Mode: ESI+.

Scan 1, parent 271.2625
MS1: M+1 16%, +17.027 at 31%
57.0702 100 C4H9+
103.0754 60 C5H11O2+
71.0856 59 C5H11+
271.2628 47 C17H35O2+ precursor
69.0700 43 C5H9+
83.0855 35 C6H11+
117.0910 30 C6H13O2+
85.1012 25 C6H13+
55.0546 23 C4H7+
97.1012 23 C7H13+
95.0855 14 C7H11+
81.0699 14 C6H9+
73.0648 11 C4H9O+
89.0597 11
131.1067 10 C7H15O2+
59.0494 9 C3H7O+
67.0544 9 C5H7+
71.0492 9 C4H7O+
97.0648 9 C6H9O+
121.1012 8 C9H13+
109.1012 8 C8H13+
93.0700 8 C7H9+
107.0855 7 C8H11+
135.1168 7 C10H15+
111.0805 7 C7H11O+
149.1324 6 C11H17+
253.1949 6
111.1168 5 C8H15+
83.0492 5 C5H7O+
125.0961 5 C8H13O+
101.0599 4 C5H9O2+
85.0648 4 C5H9O+
139.1119 4
197.1328 4
123.1168 4
183.1169 3
Annotation: The ion is C17H35O2+. Likely class: Fatty Acyls. Confidence 1.00. Retention time: 32.0 min.

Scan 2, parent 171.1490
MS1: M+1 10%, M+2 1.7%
171.1492 100 C9H19N2O+ precursor
89.0709 86 C3H9N2O+ (loss of C6H10)
72.0444 54 C3H6NO+ (loss of C6H13N)
83.0855 18 C6H11+ (loss of C3H8N2O)
55.0546 6 C4H7+
69.0699 4 C5H9+
111.0805 3
Annotation: Likely formula C9H18N2O ([M+H]+, ion C9H19N2O+). Confidence 0.89. Retention time: 32.1 min.
Candidates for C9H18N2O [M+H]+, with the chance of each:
3-Cyclohexyl-1,1-dimethylurea, CN(C)C(=O)NC1CCCCC1 0.28
none of these 0.72

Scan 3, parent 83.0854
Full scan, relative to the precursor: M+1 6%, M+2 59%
55.0546 100 C4H7+ (loss of C2H4)
83.0855 8 C6H11+ precursor
56.0498 5
53.0390 3
Annotation: The ion is C6H11+. Confidence 0.99. Retention time: 32.1 min.

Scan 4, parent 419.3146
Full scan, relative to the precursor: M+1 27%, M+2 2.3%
71.0856 100 C5H11+
149.0233 90 C8H5O3+
57.0702 55 C4H9+
85.1011 48 C6H13+
Annotation: Precursor ion composition C26H43O4+; no structure assigned. Retention time: 32.1 min.

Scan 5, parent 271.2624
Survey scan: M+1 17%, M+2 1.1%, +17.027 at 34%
57.0702 100 C4H9+
103.0753 54 C5H11O2+
71.0856 49 C5H11+
271.2628 47 C17H35O2+ precursor
69.0700 39 C5H9+
83.0855 30 C6H11+
117.0910 29 C6H13O2+
85.1011 24 C6H13+
55.0546 21 C4H7+
97.1012 20 C7H13+
95.0855 16 C7H11+
73.0648 13 C4H9O+
81.0699 12 C6H9+
97.0648 11 C6H9O+
89.0597 10
59.0494 10 C3H7O+
121.1011 8 C9H13+
131.1067 8 C7H15O2+
71.0492 8 C4H7O+
67.0543 7 C5H7+
135.1168 7 C10H15+
109.1011 7 C8H13+
93.0699 7 C7H9+
107.0855 6 C8H11+
125.0962 5 C8H13O+
111.1169 5 C8H15+
111.0804 5 C7H11O+
253.1947 5
149.1325 5 C11H17+
139.1117 4 C9H15O+
197.1324 4
83.0491 4
101.0597 4
123.1166 3
85.0647 3
53.0025 3
Annotation: The ion is C17H35O2+. Likely class: Fatty Acyls. Confidence 1.00. Retention time: 32.2 min.

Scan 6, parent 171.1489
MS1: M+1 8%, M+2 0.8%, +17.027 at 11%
171.1492 100 C9H19N2O+ precursor
89.0709 88 C3H9N2O+ (loss of C6H10)
72.0444 57 C3H6NO+ (loss of C6H13N)
83.0855 17 C6H11+ (loss of C3H8N2O)
55.0545 6 C4H7+
69.0700 4 C5H9+
125.0962 3
111.0806 3
Annotation: Likely formula C9H18N2O ([M+H]+, ion C9H19N2O+). Confidence 0.91. Retention time: 32.2 min.
Candidates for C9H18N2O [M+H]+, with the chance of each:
3-Cyclohexyl-1,1-dimethylurea, CN(C)C(=O)NC1CCCCC1 0.49
none of these 0.51

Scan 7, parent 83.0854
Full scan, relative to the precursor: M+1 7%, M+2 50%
55.0546 100 C4H7+ (loss of C2H4)
83.0855 8 C6H11+ precursor
56.0498 5
53.0390 4
Annotation: The ion is C6H11+. May be an in-source fragment. Confidence 0.99. Retention time: 32.2 min.

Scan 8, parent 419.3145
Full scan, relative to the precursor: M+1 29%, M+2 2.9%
71.0856 100 C5H11+
149.0234 94 C8H5O3+
57.0702 51 C4H9+
85.1012 49 C6H13+
Annotation: Precursor ion composition C26H43O4+; no structure assigned. Retention time: 32.2 min.

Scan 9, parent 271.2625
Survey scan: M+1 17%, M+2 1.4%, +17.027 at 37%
57.0702 100 C4H9+
103.0753 57 C5H11O2+
71.0856 54 C5H11+
271.2628 46 C17H35O2+ precursor
69.0700 44 C5H9+
83.0855 38 C6H11+
117.0910 30 C6H13O2+
85.1012 26 C6H13+
55.0546 25 C4H7+
97.1012 22 C7H13+
95.0855 16 C7H11+
81.0699 15 C6H9+
89.0597 12
73.0648 11 C4H9O+
71.0492 10 C4H7O+
59.0494 9 C3H7O+
107.0855 8 C8H11+
131.1067 8 C7H15O2+
109.1012 8 C8H13+
97.0647 8 C6H9O+
121.1012 7 C9H13+
135.1168 7 C10H15+
111.0804 6 C7H11O+
253.1945 6
67.0543 6 C5H7+
93.0698 6 C7H9+
125.0962 5 C8H13O+
149.1327 5 C11H17+
111.1168 5 C8H15+
145.1222 4 C8H17O2+
139.1116 4
123.1168 4
197.1323 4
183.1168 3
79.0543 3
57.0338 3
Annotation: The ion is C17H35O2+. Likely class: Fatty Acyls. Confidence 1.00. Retention time: 32.3 min.

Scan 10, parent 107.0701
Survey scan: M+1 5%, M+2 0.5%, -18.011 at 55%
89.0597 100 C4H9O2+ (loss of H2O)
63.0442 4
Annotation: The ion is C4H11O3+. Confidence 1.00. Retention time: 32.3 min.
Candidates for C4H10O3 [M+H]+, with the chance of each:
Diethylene glycol, OCCOCCO 0.11
1,2,4-Butanetriol, OCCC(O)CO 0.11
3-methoxypropane-1,2-diol, COCC(O)CO 0.05
none of these 0.73

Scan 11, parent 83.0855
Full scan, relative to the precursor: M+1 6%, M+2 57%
55.0546 100 C4H7+ (loss of C2H4)
83.0855 8 C6H11+ precursor
56.0498 6
53.0026 3
53.0390 3
Annotation: The ion is C6H11+. Confidence 0.99. Retention time: 32.4 min.

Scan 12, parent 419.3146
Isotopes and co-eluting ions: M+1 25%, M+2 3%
71.0856 100 C5H11+
149.0234 92 C8H5O3+
57.0702 52 C4H9+
85.1012 49 C6H13+
Annotation: Formula only (level 4): ion C26H43O4+; adduct uncertain. Retention time: 32.4 min.

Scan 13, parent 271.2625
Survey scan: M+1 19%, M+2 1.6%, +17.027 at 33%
57.0702 100 C4H9+
71.0856 64 C5H11+
103.0754 61 C5H11O2+
271.2628 50 C17H35O2+ precursor
69.0700 42 C5H9+
83.0855 34 C6H11+
117.0910 28 C6H13O2+
85.1012 27 C6H13+
97.1012 24 C7H13+
55.0546 24 C4H7+
95.0855 16 C7H11+
81.0699 14 C6H9+
89.0597 12
73.0648 10 C4H9O+
97.0648 10 C6H9O+
121.1012 9 C9H13+
131.1067 9 C7H15O2+
67.0544 9 C5H7+
59.0494 8 C3H7O+
71.0492 7 C4H7O+
93.0699 7 C7H9+
109.1012 7 C8H13+
107.0855 7 C8H11+
135.1169 6 C10H15+
111.0804 6 C7H11O+
125.0961 6 C8H13O+
111.1168 5 C8H15+
83.0491 5 C5H7O+
253.1947 5
149.1327 5 C11H17+
85.0647 4
145.1225 4
197.1324 3
183.1168 3
115.0754 3
101.0596 3
Annotation: The ion is C17H35O2+. Likely class: Fatty Acyls. Confidence 1.00. Retention time: 32.4 min.

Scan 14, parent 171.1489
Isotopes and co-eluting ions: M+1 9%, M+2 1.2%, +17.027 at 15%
171.1492 100 C9H19N2O+ precursor
89.0709 88 C3H9N2O+ (loss of C6H10)
72.0444 56 C3H6NO+ (loss of C6H13N)
83.0855 18 C6H11+ (loss of C3H8N2O)
55.0546 6 C4H7+
69.0699 4 C5H9+
100.0756 3
Annotation: Likely formula C9H18N2O ([M+H]+, ion C9H19N2O+). Confidence 0.92. Retention time: 32.5 min.
Candidates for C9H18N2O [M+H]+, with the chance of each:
3-Cyclohexyl-1,1-dimethylurea, CN(C)C(=O)NC1CCCCC1 0.49
none of these 0.51

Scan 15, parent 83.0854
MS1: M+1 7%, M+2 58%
55.0546 100 C4H7+ (loss of C2H4)
83.0855 8 C6H11+ precursor
56.0498 6
Annotation: The ion is C6H11+. May be an in-source fragment. Confidence 0.99. Retention time: 32.5 min.

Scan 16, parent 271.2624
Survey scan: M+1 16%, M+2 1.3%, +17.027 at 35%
57.0702 100 C4H9+
71.0855 55 C5H11+
103.0753 53 C5H11O2+
271.2627 43 C17H35O2+ precursor
69.0699 41 C5H9+
83.0855 38 C6H11+
117.0909 29 C6H13O2+
85.1011 24 C6H13+
97.1011 24 C7H13+
55.0545 23 C4H7+
95.0855 15 C7H11+
81.0698 11 C6H9+
73.0648 10 C4H9O+
59.0494 10 C3H7O+
89.0596 10
131.1066 10 C7H15O2+
121.1012 9 C9H13+
97.0647 9 C6H9O+
109.1012 8 C8H13+
135.1168 8 C10H15+
67.0543 7 C5H7+
93.0698 7 C7H9+
71.0492 7 C4H7O+
107.0855 6 C8H11+
111.0804 6 C7H11O+
125.0961 6 C8H13O+
83.0491 5 C5H7O+
197.1325 5
111.1167 5 C8H15+
101.0596 5 C5H9O2+
85.0647 4 C5H9O+
149.1325 4 C11H17+
139.1117 4
79.0542 3
145.1223 3
253.1948 3
Annotation: The ion is C17H35O2+. Likely class: Fatty Acyls. Confidence 1.00. Retention time: 32.5 min.

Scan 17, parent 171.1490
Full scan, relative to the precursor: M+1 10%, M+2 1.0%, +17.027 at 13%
171.1492 100 C9H19N2O+ precursor
89.0709 90 C3H9N2O+ (loss of C6H10)
72.0444 61 C3H6NO+ (loss of C6H13N)
83.0855 18 C6H11+ (loss of C3H8N2O)
55.0546 6 C4H7+
111.0805 3
69.0700 3
Annotation: Likely formula C9H18N2O ([M+H]+, ion C9H19N2O+). Confidence 0.89. Retention time: 32.6 min.
Candidates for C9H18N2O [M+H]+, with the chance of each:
3-Cyclohexyl-1,1-dimethylurea, CN(C)C(=O)NC1CCCCC1 0.28
none of these 0.72

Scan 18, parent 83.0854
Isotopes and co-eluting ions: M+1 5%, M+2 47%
55.0546 100 C4H7+ (loss of C2H4)
83.0855 9 C6H11+ precursor
56.0498 5
53.0389 3
Annotation: The ion is C6H11+. Confidence 0.99. Retention time: 32.6 min.

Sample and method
Organism or sample type: Mus musculus
MS platform: Thermo Exactive Plus Orbitrap
Treatment: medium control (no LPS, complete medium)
Method: HILIC, positive mode
Time: 9 h
Material: bone marrow-derived macrophages
Genotype: wild type
This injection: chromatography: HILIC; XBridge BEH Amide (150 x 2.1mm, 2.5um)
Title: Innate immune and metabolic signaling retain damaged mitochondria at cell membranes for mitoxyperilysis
